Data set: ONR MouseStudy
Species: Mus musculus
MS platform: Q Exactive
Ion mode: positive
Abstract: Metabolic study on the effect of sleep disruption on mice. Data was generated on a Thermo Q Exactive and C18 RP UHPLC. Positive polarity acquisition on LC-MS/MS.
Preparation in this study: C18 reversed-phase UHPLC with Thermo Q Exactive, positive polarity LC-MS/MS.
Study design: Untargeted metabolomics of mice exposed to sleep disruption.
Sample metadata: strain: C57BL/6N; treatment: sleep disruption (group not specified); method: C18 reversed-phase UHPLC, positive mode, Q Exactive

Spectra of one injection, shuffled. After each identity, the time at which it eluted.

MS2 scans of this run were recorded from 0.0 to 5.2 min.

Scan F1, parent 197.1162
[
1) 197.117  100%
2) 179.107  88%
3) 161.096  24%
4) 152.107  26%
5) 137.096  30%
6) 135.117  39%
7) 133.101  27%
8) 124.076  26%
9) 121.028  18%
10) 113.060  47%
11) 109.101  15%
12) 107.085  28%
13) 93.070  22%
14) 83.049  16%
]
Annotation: Likely formula C11H16O3 ([M+H]+, ion C11H17O3+). (p = 0.72). Elutes at 2.5 min.
Annotated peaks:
  197.117 C11H17O3+ (precursor)
  179.107 C11H15O2+
  161.096 C11H13O+
  137.096 C9H13O+
  135.117 C10H15+
  113.060 C6H9O2+
  109.101 C8H13+
  107.085 C8H11+
  93.070 C7H9+
  83.049 C5H7O+

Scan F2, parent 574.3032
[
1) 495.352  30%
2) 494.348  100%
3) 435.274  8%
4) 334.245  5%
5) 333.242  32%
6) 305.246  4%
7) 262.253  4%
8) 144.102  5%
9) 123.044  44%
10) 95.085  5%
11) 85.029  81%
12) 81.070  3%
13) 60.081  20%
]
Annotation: Likely formula C28H47NO9S ([M+H]+, ion C28H48NO9S+). (p = 0.97). Elutes at 4.5 min.
Possible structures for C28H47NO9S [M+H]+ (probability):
  C[N+](C)(C)CC(CC(=O)[O-])OC(=O)CCCCCCCCCCCCCCc1cc(O)cc(OS(=O)(=O)O)c1 (in silico) 22%
  none of these 78%
Annotated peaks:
  494.348 C28H48NO6+
  435.274 C25H39O6+
  333.242 C21H33O3+
  262.253 C18H32N+
  144.102 C7H14NO2+
  123.044 C7H7O2+
  95.085 C7H11+
  85.029 C4H5O2+
  60.081 C3H10N+

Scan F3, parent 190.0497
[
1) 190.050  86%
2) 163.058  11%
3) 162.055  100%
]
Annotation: Likely formula C10H7NO3 ([M+H]+, ion C10H8NO3+). (p = 1.00). Elutes at 2.6 min.
Possible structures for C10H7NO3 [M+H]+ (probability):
  Kynurenic acid, O=C(O)c1cc(=O)c2ccccc2[nH]1 41%
  8-hydroxy-2-quinolinecarboxylic acid, O=C(O)c1ccc2cccc(O)c2n1 7%
  none of these 52%
Annotated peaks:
  190.050 C10H8NO3+ (precursor)
  162.055 C9H8NO2+

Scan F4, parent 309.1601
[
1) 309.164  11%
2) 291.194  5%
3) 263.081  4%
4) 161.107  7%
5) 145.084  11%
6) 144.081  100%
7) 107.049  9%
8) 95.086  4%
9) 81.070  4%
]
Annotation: Likely formula C19H20N2O2 ([M+H]+, ion C19H21N2O2+). (p = 0.93). Elutes at 3.6 min.
Possible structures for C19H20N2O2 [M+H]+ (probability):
  3-(4-hydroxyphenyl)-N-[2-(1H-indol-3-yl)ethyl]propanamide, O=C(CCc1ccc(O)cc1)NCCc1c[nH]c2ccccc12 (in silico) 17%
  none of these 83%
Annotated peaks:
  161.107 C10H13N2+
  144.081 C10H10N+
  107.049 C7H7O+
  95.086 C7H11+
  81.070 C6H9+

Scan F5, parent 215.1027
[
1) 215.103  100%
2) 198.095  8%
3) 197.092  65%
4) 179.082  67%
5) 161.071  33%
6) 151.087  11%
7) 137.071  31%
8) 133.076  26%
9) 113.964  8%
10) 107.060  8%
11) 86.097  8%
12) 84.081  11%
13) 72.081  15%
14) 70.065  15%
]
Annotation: Likely formula C9H14N2O4 ([M+H]+, ion C9H15N2O4+). (p = 0.98). Elutes at 0.4 min.
Annotated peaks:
  215.103 C9H15N2O4+ (precursor)
  197.092 C9H13N2O3+
  179.082 C9H11N2O2+
  161.071 C9H9N2O+
  151.087 C8H11N2O+
  137.071 C7H9N2O+
  133.076 C8H9N2+
  107.060 C6H7N2+
  86.097 C5H12N+
  84.081 C5H10N+
  72.081 C4H10N+
  70.065 C4H8N+

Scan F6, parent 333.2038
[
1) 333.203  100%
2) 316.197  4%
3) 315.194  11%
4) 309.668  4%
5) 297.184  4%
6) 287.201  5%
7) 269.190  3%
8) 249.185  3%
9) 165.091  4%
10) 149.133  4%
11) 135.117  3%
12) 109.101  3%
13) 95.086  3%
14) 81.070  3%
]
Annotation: Composition C18H30NaO4+; not identified further. This ion alone may not settle the call. (p = 0.98). Elutes at 4.6 min.
Annotated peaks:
  333.203 C18H30NaO4+ (precursor)
  315.194 C18H28NaO3+
  249.185 C16H25O2+
  165.091 C10H13O2+
  149.133 C11H17+
  135.117 C10H15+
  109.101 C8H13+
  95.086 C7H11+
  81.070 C6H9+

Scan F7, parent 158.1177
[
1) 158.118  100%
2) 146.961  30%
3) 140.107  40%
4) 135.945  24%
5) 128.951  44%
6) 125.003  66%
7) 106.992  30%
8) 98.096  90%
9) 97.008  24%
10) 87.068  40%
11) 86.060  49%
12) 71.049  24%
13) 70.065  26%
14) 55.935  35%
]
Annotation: Composition C8H16NO2+; not identified further. Possibly formed in the source. (p = 0.99). Elutes at 0.9 min.
Annotated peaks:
  158.118 C8H16NO2+ (precursor)
  140.107 C8H14NO+
  98.096 C6H12N+
  86.060 C4H8NO+
  71.049 C4H7O+
  70.065 C4H8N+

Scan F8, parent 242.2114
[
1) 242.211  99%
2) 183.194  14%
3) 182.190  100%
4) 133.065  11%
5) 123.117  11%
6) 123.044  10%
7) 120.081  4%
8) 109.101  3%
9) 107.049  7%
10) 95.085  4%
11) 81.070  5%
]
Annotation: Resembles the [M+H]+ spectrum of Imagabalin (CCCC(C)CC(N)CC(=O)O, m/z 174.1489); the precursor differs by +C5H8. Formula C14H27NO2, [M+H]+. The formula is firmer than the structure. Elutes at 3.6 min.
Annotated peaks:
  242.211 C14H28NO2+ (precursor)
  182.190 C12H24N+
  123.117 C9H15+
  95.085 C7H11+
  81.070 C6H9+

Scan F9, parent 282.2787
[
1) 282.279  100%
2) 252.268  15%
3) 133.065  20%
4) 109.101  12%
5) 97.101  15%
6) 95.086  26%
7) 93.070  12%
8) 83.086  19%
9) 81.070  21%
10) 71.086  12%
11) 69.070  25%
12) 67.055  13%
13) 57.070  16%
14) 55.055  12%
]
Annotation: Composition C18H36NO+; not identified further. (p = 1.00). Elutes at 5.0 min.
Annotated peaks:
  282.279 C18H36NO+ (precursor)
  252.268 C17H34N+
  109.101 C8H13+
  97.101 C7H13+
  95.086 C7H11+
  93.070 C7H9+
  83.086 C6H11+
  81.070 C6H9+
  71.086 C5H11+
  69.070 C5H9+
  67.055 C5H7+
  57.070 C4H9+
  55.055 C4H7+

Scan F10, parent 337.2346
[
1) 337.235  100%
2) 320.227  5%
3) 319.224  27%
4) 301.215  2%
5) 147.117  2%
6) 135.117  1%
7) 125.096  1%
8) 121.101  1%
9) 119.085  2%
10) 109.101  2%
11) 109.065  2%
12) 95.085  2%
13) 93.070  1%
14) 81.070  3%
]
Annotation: Likely formula C18H34O4 ([M+Na]+, ion C18H34NaO4+). (p = 0.92). Elutes at 4.2 min.
Annotated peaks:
  337.235 C18H34NaO4+ (precursor)
  319.224 C18H32NaO3+
  147.117 C11H15+
  135.117 C10H15+
  125.096 C8H13O+
  119.085 C9H11+
  109.101 C8H13+
  109.065 C7H9O+
  95.085 C7H11+
  93.070 C7H9+
  81.070 C6H9+

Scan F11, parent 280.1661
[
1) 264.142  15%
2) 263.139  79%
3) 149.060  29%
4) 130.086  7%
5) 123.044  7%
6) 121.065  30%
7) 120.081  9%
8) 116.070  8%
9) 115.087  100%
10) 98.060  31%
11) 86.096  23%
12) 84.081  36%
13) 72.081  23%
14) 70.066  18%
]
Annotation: Composition C14H22N3O3+; not identified further. (p = 0.99). Elutes at 1.9 min.
Annotated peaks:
  263.139 C14H19N2O3+
  149.060 C9H9O2+
  130.086 C6H12NO2+
  123.044 C7H7O2+
  121.065 C8H9O+
  120.081 C8H10N+
  116.070 C5H10NO2+
  115.087 C5H11N2O+
  98.060 C5H8NO+
  86.096 C5H12N+
  84.081 C5H10N+
  72.081 C4H10N+
  70.066 C4H8N+

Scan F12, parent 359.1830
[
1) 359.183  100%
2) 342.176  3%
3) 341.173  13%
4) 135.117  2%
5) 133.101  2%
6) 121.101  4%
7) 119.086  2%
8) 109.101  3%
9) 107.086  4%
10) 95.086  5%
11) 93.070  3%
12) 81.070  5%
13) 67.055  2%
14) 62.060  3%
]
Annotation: Likely formula C19H28O5 ([M+Na]+, ion C19H28NaO5+). (p = 0.93). Elutes at 4.3 min.
Annotated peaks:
  359.183 C19H28NaO5+ (precursor)
  341.173 C19H26NaO4+
  135.117 C10H15+
  119.086 C9H11+
  109.101 C8H13+
  107.086 C8H11+
  95.086 C7H11+
  93.070 C7H9+
  81.070 C6H9+
  67.055 C5H7+

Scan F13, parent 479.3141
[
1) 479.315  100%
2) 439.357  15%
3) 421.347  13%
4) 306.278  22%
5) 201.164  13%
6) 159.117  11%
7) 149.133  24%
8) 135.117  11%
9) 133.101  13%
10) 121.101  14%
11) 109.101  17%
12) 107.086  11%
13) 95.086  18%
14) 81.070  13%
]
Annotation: Composition C29H44NaO4+; not identified further. This ion alone may not settle the call. (p = 0.90). Elutes at 5.1 min.
Annotated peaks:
  479.315 C29H44NaO4+ (precursor)
  201.164 C15H21+
  159.117 C12H15+
  149.133 C11H17+
  135.117 C10H15+
  109.101 C8H13+
  107.086 C8H11+
  95.086 C7H11+
  81.070 C6H9+

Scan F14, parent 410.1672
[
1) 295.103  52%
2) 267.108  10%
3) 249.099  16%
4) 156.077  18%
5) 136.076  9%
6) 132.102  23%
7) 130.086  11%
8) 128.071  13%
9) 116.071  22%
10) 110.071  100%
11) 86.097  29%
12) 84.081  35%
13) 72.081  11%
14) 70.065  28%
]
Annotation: Likely formula C17H23N5O7 ([M+H]+, ion C17H24N5O7+). (p = 0.95). Elutes at 0.4 min.
Possible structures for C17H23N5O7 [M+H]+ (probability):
  CC(=O)NC(CC(=O)O)C(=O)NC(Cc1cnc[nH]1)C(=O)N1CCCC1C(=O)O (in silico) 20%
  none of these 80%
Annotated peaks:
  295.103 C12H15N4O5+
  267.108 C11H15N4O4+
  249.099 C11H13N4O3+
  156.077 C6H10N3O2+
  136.076 C8H10NO+
  132.102 C6H14NO2+
  130.086 C6H12NO2+
  128.071 C6H10NO2+
  116.071 C5H10NO2+
  110.071 C5H8N3+
  86.097 C5H12N+
  84.081 C5H10N+
  72.081 C4H10N+
  70.065 C4H8N+

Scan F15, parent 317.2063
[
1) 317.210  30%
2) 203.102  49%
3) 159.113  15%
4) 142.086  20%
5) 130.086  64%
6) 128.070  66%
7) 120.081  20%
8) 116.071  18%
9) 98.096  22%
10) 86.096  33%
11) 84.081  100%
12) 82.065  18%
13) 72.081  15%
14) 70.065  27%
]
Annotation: Likely formula C15H28N2O5 ([M+H]+, ion C15H29N2O5+). Class: Carboxylic acids and derivatives. (p = 0.83). Elutes at 1.3 min.
Annotated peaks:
  317.210 C15H29N2O5+ (precursor)
  203.102 C8H15N2O4+
  159.113 C7H15N2O2+
  142.086 C7H12NO2+
  130.086 C6H12NO2+
  128.070 C6H10NO2+
  120.081 C8H10N+
  116.071 C5H10NO2+
  98.096 C6H12N+
  86.096 C5H12N+
  84.081 C5H10N+
  82.065 C5H8N+
  72.081 C4H10N+
  70.065 C4H8N+

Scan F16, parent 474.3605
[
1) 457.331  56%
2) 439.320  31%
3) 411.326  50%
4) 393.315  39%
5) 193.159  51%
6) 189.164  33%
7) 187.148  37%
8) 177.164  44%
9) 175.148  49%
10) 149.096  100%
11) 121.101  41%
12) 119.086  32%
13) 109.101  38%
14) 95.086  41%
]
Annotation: Likely formula C29H44O4 ([M+NH4]+, ion C29H48NO4+). (p = 0.98). Elutes at 5.1 min.
Annotated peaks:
  457.331 C29H45O4+
  439.320 C29H43O3+
  411.326 C28H43O2+
  393.315 C28H41O+
  193.159 C13H21O+
  189.164 C14H21+
  187.148 C14H19+
  177.164 C13H21+
  175.148 C13H19+
  149.096 C10H13O+
  119.086 C9H11+
  109.101 C8H13+
  95.086 C7H11+

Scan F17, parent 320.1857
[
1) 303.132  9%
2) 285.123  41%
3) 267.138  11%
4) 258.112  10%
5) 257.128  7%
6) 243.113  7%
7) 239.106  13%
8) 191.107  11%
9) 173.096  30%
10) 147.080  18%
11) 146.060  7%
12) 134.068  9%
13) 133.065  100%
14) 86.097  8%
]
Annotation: Likely formula C18H22O4 ([M+NH4]+, ion C18H26NO4+). (p = 0.97). Elutes at 2.7 min.
Possible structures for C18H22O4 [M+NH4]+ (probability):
  Enterodiol, OCC(Cc1cccc(O)c1)C(CO)Cc1cccc(O)c1 30%
  1,6-bis(4-hydroxyphenyl)hexane-1,6-diol, Oc1ccc(C(O)CCCCC(O)c2ccc(O)cc2)cc1 4%
  none of these 66%
Annotated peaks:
  267.138 C18H19O2+
  258.112 C15H16NO3+
  239.106 C16H15O2+
  191.107 C12H15O2+
  173.096 C12H13O+
  147.080 C10H11O+
  133.065 C9H9O+

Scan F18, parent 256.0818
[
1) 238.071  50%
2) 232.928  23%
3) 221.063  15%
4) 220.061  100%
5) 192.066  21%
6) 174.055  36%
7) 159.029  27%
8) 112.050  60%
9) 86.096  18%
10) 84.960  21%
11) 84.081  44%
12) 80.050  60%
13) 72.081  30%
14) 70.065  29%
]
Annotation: Composition C11H14NO6+; not identified further. (p = 0.97). Elutes at 1.4 min.
Annotated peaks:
  238.071 C11H12NO5+
  220.061 C11H10NO4+
  192.066 C10H10NO3+
  174.055 C10H8NO2+
  159.029 C6H7O5+
  84.081 C5H10N+
  80.050 C5H6N+
  72.081 C4H10N+
  70.065 C4H8N+

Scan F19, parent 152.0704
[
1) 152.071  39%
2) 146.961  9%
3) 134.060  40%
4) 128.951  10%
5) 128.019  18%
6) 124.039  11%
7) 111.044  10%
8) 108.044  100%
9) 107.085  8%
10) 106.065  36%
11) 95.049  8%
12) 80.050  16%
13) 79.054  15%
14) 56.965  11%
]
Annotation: Composition C8H10NO2+; not identified further. (p = 1.00). Elutes at 1.4 min.
Annotated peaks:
  152.071 C8H10NO2+ (precursor)
  134.060 C8H8NO+
  124.039 C6H6NO2+
  111.044 C6H7O2+
  108.044 C6H6NO+
  106.065 C7H8N+
  95.049 C6H7O+
  80.050 C5H6N+
  79.054 C6H7+

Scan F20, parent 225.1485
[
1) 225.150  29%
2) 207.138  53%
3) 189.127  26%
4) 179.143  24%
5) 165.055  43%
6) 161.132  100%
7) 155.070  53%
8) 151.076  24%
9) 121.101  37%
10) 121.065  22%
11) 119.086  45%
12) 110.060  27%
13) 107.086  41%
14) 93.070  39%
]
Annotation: The ion is best explained as C13H21O3+. Elutes at 1.8 min.
Annotated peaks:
  225.150 C13H21O3+ (precursor)
  207.138 C13H19O2+
  189.127 C13H17O+
  179.143 C12H19O+
  161.132 C12H17+
  155.070 C8H11O3+
  151.076 C9H11O2+
  121.065 C8H9O+
  119.086 C9H11+
  107.086 C8H11+
  93.070 C7H9+

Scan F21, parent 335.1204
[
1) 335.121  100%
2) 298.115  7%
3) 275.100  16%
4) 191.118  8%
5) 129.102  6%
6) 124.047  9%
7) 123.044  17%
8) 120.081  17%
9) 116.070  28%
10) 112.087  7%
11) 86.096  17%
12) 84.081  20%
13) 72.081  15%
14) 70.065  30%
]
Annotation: Composition C14H20N2NaO6+; not identified further. This ion alone may not settle the call. (p = 0.97). Elutes at 2.0 min.
Annotated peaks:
  335.121 C14H20N2NaO6+ (precursor)
  275.100 C12H16N2NaO4+
  191.118 C11H15N2O+
  129.102 C6H13N2O+
  123.044 C7H7O2+
  120.081 C8H10N+
  116.070 C5H10NO2+
  86.096 C5H12N+
  84.081 C5H10N+
  72.081 C4H10N+
  70.065 C4H8N+

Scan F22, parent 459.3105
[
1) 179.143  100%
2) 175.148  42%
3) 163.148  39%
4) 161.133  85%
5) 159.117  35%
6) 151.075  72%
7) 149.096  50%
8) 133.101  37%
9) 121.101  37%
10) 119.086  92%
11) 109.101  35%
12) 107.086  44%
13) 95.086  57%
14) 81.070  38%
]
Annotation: Composition C28H43O5+; not identified further. (p = 0.90). Elutes at 4.9 min.
Annotated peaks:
  179.143 C12H19O+
  175.148 C13H19+
  163.148 C12H19+
  161.133 C12H17+
  159.117 C12H15+
  151.075 C9H11O2+
  149.096 C10H13O+
  119.086 C9H11+
  109.101 C8H13+
  107.086 C8H11+
  95.086 C7H11+
  81.070 C6H9+

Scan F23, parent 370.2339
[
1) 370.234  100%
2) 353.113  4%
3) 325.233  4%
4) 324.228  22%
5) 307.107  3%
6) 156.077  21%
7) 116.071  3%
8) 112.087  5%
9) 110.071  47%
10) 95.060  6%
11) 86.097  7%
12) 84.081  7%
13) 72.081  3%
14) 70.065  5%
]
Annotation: Tentative composition C18H32N3O5+. (p = 0.84). Elutes at 2.1 min.
Annotated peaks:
  370.234 C18H32N3O5+ (precursor)
  324.228 C17H30N3O3+
  156.077 C6H10N3O2+
  116.071 C5H10NO2+
  112.087 C5H10N3+
  110.071 C5H8N3+
  95.060 C5H7N2+
  86.097 C5H12N+
  84.081 C5H10N+
  72.081 C4H10N+
  70.065 C4H8N+

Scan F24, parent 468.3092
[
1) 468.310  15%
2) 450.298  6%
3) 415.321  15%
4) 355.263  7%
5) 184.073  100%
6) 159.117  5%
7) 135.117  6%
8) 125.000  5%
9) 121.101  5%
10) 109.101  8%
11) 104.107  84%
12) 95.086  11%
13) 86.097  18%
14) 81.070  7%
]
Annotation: LPC 14:0, C22H46NO7P, [M+H]+; lysophosphatidylcholine by its class-specific fragments. Elutes at 4.9 min.
Annotated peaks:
  468.310 C22H47NO7P+ (precursor)
  450.298 C22H45NO6P+
  184.073 C5H15NO4P+
  159.117 C12H15+
  135.117 C10H15+
  125.000 C2H6O4P+
  109.101 C8H13+
  104.107 C5H14NO+
  95.086 C7H11+
  86.097 C5H12N+
  81.070 C6H9+

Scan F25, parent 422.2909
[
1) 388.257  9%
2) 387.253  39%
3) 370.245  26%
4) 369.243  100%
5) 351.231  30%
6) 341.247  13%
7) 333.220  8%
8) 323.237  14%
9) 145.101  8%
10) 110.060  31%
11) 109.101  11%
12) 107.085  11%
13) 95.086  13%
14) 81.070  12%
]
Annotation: Composition C24H40NO5+; not identified further. (p = 1.00). Elutes at 3.9 min.
Annotated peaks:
  387.253 C24H35O4+
  369.243 C24H33O3+
  351.231 C24H31O2+
  341.247 C23H33O2+
  333.220 C24H29O+
  323.237 C23H31O+
  145.101 C11H13+
  109.101 C8H13+
  107.085 C8H11+
  95.086 C7H11+
  81.070 C6H9+

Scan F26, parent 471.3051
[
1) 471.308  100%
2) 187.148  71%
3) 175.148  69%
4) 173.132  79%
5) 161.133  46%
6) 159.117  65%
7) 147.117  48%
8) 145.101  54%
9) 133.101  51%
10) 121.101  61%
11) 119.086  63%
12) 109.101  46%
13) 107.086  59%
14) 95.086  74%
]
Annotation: Composition C27H44NaO5+; not identified further. This ion alone may not settle the call. (p = 0.98). Elutes at 4.3 min.
Annotated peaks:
  471.308 C27H44NaO5+ (precursor)
  187.148 C14H19+
  175.148 C13H19+
  173.132 C13H17+
  161.133 C12H17+
  159.117 C12H15+
  147.117 C11H15+
  145.101 C11H13+
  119.086 C9H11+
  109.101 C8H13+
  107.086 C8H11+
  95.086 C7H11+

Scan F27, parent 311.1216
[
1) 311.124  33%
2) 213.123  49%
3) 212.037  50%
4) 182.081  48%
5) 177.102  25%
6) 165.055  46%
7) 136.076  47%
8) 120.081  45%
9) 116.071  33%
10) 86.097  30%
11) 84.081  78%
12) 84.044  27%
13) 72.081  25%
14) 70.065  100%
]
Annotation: Likely formula C12H20N2O6 ([M+Na]+, ion C12H20N2NaO6+). This ion alone may not settle the call. (p = 0.92). Elutes at 0.6 min.
Annotated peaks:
  311.124 C12H20N2NaO6+ (precursor)
  213.123 C10H17N2O3+
  182.081 C9H12NO3+
  177.102 C10H13N2O+
  165.055 C9H9O3+
  136.076 C8H10NO+
  120.081 C8H10N+
  116.071 C5H10NO2+
  86.097 C5H12N+
  84.081 C5H10N+
  84.044 C4H6NO+
  72.081 C4H10N+
  70.065 C4H8N+

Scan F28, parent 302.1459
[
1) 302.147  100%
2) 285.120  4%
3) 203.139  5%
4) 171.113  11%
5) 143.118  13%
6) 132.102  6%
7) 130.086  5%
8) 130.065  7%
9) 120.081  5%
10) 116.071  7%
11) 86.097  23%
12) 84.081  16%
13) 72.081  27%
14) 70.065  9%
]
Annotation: Composition C14H21N3NaO3+; not identified further. This ion alone may not settle the call. (p = 0.94). Elutes at 1.9 min.
Annotated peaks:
  302.147 C14H21N3NaO3+ (precursor)
  285.120 C14H18N2NaO3+
  203.139 C9H19N2O3+
  171.113 C8H15N2O2+
  143.118 C7H15N2O+
  132.102 C6H14NO2+
  130.086 C6H12NO2+
  130.065 C9H8N+
  120.081 C8H10N+
  116.071 C5H10NO2+
  86.097 C5H12N+
  84.081 C5H10N+
  72.081 C4H10N+
  70.065 C4H8N+

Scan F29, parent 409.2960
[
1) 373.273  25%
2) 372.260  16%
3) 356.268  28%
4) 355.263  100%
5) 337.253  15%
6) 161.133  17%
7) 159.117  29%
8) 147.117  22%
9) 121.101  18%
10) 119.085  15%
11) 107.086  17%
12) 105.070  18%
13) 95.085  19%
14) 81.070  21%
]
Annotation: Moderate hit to cholic acid, C1(C(C)CCC(=O)O)CCC2C3C(O)CC4CC(O)CCC4(C)C3CC(O)C12C; C24H40O5 as [M+H]+. The formula is firmer than the structure. The isomer Muricholic acid (CC(CCC(=O)O)C1CCC2C3C(O)C(O)C4CC(O)CCC4(C)C3CCC12C) fits about as well. Elutes at 3.9 min.
Annotated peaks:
  355.263 C24H35O2+
  337.253 C24H33O+
  161.133 C12H17+
  159.117 C12H15+
  147.117 C11H15+
  119.085 C9H11+
  107.086 C8H11+
  105.070 C8H9+
  95.085 C7H11+
  81.070 C6H9+

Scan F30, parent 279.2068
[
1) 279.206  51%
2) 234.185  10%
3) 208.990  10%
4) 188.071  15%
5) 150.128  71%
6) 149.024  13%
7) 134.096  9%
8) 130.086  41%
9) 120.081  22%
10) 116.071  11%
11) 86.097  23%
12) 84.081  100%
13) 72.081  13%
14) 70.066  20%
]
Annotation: Composition C16H27N2O2+; not identified further. (p = 0.99). Elutes at 1.0 min.
Annotated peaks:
  279.206 C16H27N2O2+ (precursor)
  234.185 C15H24NO+
  150.128 C10H16N+
  134.096 C9H12N+
  130.086 C6H12NO2+
  120.081 C8H10N+
  116.071 C5H10NO2+
  86.097 C5H12N+
  84.081 C5H10N+
  72.081 C4H10N+
  70.066 C4H8N+

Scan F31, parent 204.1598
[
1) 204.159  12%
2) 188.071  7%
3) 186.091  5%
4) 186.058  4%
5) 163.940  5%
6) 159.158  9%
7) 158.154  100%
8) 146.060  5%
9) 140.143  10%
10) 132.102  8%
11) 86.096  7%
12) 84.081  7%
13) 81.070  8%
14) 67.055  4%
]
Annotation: Likely formula C10H21NO3 ([M+H]+, ion C10H22NO3+). (p = 0.91). Elutes at 1.3 min.
Possible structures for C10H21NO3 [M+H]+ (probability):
  NC(CCCCCCCCO)C(=O)O (in silico) 16%
  2-amino-3-hydroxydecanoic acid, CCCCCCCC(O)C(N)C(=O)O 5%
  none of these 79%
Annotated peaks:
  204.159 C10H22NO3+ (precursor)
  158.154 C9H20NO+
  140.143 C9H18N+
  132.102 C6H14NO2+
  86.096 C5H12N+
  84.081 C5H10N+
  81.070 C6H9+
  67.055 C5H7+
